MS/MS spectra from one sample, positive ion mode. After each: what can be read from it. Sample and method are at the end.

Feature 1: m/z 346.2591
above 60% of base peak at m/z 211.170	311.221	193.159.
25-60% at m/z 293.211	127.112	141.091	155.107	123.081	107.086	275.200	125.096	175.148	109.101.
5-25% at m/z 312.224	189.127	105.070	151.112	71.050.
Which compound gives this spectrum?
Fragment formulas: 311.221 C18H31O4+, 211.170 C13H23O2+. Ion C18H36NO5+, likely [M+NH4]+ of C18H32O5; structure open. tR 164 s.

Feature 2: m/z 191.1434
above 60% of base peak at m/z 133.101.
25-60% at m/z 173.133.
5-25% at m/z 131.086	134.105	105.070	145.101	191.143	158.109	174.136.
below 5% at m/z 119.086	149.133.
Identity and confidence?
The ion is C13H19O+. tR 166 s.

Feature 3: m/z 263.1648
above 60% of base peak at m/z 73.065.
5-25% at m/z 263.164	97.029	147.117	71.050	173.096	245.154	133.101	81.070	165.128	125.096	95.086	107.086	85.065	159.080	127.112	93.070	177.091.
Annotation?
The ion is C16H23O3+. tR 166 s.

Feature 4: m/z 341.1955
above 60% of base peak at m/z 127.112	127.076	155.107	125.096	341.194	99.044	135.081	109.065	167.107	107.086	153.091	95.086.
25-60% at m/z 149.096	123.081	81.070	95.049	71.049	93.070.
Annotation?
Fragment formulas: 155.107 C9H15O2+, 127.112 C8H15O+, 127.076 C7H11O2+. The ion is C18H29O6+. tR 167 s.

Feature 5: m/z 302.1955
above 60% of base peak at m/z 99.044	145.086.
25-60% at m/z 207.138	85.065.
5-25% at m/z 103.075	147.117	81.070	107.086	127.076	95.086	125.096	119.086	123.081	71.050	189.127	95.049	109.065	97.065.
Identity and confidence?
Ion C15H28NO5+, likely [M+NH4]+ of C15H24O5; structure open. tR 167 s.

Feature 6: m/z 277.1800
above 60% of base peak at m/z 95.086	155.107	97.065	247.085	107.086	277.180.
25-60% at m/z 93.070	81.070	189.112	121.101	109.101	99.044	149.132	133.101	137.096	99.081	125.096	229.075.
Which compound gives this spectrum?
The ion is C17H25O3+. tR 167 s.

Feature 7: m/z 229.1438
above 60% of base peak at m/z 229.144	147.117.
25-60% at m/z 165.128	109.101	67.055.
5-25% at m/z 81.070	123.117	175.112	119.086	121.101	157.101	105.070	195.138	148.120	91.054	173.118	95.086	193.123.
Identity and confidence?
Fragments: 165.128 C11H17O+, 147.117 C11H15+. C12H20O4, [M+H]+: FA 12:2;O2 or an isomer (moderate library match). (fatty acid). tR 168 s.

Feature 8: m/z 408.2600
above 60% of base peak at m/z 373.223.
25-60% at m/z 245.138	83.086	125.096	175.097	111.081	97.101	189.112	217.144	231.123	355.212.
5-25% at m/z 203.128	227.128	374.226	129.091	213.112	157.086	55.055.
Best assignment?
Ion C19H38NO8+, likely [M+NH4]+ of C19H34O8; structure open. tR 169 s.

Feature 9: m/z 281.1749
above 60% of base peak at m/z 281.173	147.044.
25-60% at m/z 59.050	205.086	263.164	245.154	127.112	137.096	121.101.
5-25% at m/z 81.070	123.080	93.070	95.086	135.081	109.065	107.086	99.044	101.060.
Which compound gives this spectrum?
The ion is C16H25O4+. tR 172 s.

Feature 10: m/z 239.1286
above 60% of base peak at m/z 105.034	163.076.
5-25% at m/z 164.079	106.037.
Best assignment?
Assigned ions: 163.076 C10H11O2+, 105.034 C7H5O+. Ion C13H19O4+, likely [M+H]+ of C13H18O4; structure open. Class: Benzene and substituted derivatives. tR 172 s.

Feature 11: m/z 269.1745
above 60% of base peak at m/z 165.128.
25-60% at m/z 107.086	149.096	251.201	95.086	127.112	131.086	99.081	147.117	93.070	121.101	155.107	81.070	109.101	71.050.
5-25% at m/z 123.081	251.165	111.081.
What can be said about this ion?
The ion is C15H25O4+. tR 173 s.

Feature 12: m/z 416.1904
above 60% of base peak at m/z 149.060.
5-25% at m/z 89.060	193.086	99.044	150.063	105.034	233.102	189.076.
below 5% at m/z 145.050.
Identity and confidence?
Ion C19H30NO9+, likely [M+NH4]+ of C19H26O9; structure open. Class: Benzene and substituted derivatives. tR 174 s.
Candidates for C19H26O9 [M+NH4]+, with the chance of each: O=C(CCC(=O)OCCOCCOC(=O)c1ccccc1)OCCOCCO (in silico) (0.11); something else (0.89)

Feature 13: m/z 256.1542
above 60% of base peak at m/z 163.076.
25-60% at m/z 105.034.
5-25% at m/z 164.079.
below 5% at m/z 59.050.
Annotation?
Main product ions: 163.076 C10H11O2+, 105.034 C7H5O+. Ion C13H22NO4+, likely [M+NH4]+ of C13H18O4; structure open. Class: Benzene and substituted derivatives. tR 177 s.
Candidates for C13H18O4 [M+NH4]+, with the chance of each: 1-(1-hydroxypropan-2-yloxy)propan-2-yl benzoate, CC(CO)OCC(C)OC(=O)c1ccccc1 (0.13); 1-(2-hydroxypropoxy)propan-2-yl benzoate, CC(O)COCC(C)OC(=O)c1ccccc1 (0.10); 2-(2-hydroxypropoxy)propyl benzoate, CC(O)COC(C)COC(=O)c1ccccc1 (0.08); 2-(1-hydroxypropan-2-yloxy)propyl benzoate, CC(CO)OC(C)COC(=O)c1ccccc1 (0.05); something else (0.64)

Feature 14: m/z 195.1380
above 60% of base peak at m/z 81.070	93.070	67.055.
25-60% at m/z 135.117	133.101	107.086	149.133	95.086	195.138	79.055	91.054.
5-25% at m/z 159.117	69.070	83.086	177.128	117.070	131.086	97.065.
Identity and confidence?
Main product ions: 135.117 C10H15+, 93.070 C7H9+, 81.070 C6H9+, 67.055 C5H7+. The ion is C12H19O2+. tR 178 s.

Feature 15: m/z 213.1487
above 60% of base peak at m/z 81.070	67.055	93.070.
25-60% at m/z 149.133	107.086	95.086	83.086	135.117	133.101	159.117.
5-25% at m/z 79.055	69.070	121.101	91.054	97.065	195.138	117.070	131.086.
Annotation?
The ion is C12H21O3+. tR 178 s.

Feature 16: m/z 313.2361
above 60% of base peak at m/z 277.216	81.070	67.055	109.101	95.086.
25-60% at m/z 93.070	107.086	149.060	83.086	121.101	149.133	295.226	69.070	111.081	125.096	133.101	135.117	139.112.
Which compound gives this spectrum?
The ion is C18H33O4+. tR 178 s.

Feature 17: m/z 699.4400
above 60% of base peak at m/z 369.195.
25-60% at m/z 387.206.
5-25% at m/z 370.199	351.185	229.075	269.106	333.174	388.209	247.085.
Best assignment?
No annotation. tR 179 s.

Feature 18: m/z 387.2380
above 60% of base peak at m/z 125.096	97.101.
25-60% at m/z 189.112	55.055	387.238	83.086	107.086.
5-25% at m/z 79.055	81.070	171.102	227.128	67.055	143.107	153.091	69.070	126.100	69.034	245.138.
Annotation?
The ion is C20H35O7+. tR 180 s.

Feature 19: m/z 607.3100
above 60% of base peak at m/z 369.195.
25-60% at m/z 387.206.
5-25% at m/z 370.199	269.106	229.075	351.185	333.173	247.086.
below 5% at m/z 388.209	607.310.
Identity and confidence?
Not annotated. tR 180 s.

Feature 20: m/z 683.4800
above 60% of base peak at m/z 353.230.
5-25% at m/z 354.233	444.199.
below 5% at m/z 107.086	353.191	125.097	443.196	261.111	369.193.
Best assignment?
No confident match or formula. tR 180 s.

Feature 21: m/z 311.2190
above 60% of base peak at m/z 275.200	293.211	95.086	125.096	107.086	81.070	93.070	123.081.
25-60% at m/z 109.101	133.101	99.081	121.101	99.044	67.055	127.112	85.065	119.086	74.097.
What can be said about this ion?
The ion is C18H31O4+. tR 181 s.

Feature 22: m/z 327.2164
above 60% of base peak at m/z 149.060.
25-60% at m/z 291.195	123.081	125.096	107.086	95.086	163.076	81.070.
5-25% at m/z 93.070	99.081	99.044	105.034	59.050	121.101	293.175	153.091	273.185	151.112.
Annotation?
Fragment formulas: 291.195 C18H27O3+, 149.060 C9H9O2+. The ion is C18H31O5+. tR 181 s.

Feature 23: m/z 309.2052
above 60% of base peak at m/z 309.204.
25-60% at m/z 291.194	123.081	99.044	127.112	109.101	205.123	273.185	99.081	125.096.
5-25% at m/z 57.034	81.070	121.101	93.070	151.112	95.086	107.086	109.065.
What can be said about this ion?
Not annotated. tR 182 s.

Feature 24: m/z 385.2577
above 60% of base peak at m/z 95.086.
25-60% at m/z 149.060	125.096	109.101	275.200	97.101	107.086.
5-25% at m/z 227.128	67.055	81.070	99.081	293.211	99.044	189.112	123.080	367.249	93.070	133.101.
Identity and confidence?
Tentative composition C21H37O6+. tR 182 s.

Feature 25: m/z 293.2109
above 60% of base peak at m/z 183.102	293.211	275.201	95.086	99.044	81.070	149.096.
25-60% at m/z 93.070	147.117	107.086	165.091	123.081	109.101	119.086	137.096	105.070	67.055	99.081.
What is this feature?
The ion is C18H29O3+. tR 183 s.

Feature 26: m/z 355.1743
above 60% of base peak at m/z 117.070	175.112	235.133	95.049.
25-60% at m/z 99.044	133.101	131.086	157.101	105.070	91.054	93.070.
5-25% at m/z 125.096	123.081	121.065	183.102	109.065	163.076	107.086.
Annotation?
Ion C18H27O7+, likely [M+H]+ of C18H26O7; structure open. tR 183 s.

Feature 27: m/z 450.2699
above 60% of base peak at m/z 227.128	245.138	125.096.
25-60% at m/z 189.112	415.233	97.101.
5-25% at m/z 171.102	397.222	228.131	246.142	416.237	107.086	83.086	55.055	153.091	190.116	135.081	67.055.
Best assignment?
Tentative composition C21H40NO9+. tR 184 s.

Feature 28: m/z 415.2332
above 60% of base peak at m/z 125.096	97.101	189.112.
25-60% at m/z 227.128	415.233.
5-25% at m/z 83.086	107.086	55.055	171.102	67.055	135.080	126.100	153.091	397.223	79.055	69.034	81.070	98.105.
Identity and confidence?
Assigned ions: 227.128 C12H19O4+, 189.112 C9H17O4+, 125.096 C8H13O+, 107.086 C8H11+, 97.101 C7H13+, 83.086 C6H11+. The ion is C21H35O8+. tR 184 s.

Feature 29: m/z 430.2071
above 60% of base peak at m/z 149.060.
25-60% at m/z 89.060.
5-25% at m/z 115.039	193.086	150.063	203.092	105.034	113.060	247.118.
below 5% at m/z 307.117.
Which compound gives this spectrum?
Main product ions: 193.086 C11H13O3+, 149.060 C9H9O2+, 115.039 C5H7O3+, 89.060 C4H9O2+. Ion C20H32NO9+, likely [M+NH4]+ of C20H28O9; structure open. Class: Benzene and substituted derivatives. tR 185 s.
Candidates for C20H28O9 [M+NH4]+, with the chance of each: O=C(CCCC(=O)OCCOCCOC(=O)c1ccccc1)OCCOCCO (in silico) (0.13); something else (0.87)

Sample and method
Source: Homo sapiens
Mass spectrometer: Q Exactive
Run details: method: C18 reverse phase, positive ESI, Q Exactive; material: arm skin swab; time: day 5; extract: ethanol-water (9:1)
Keywords: SEED, untargeted metabolomics, fecal
Repository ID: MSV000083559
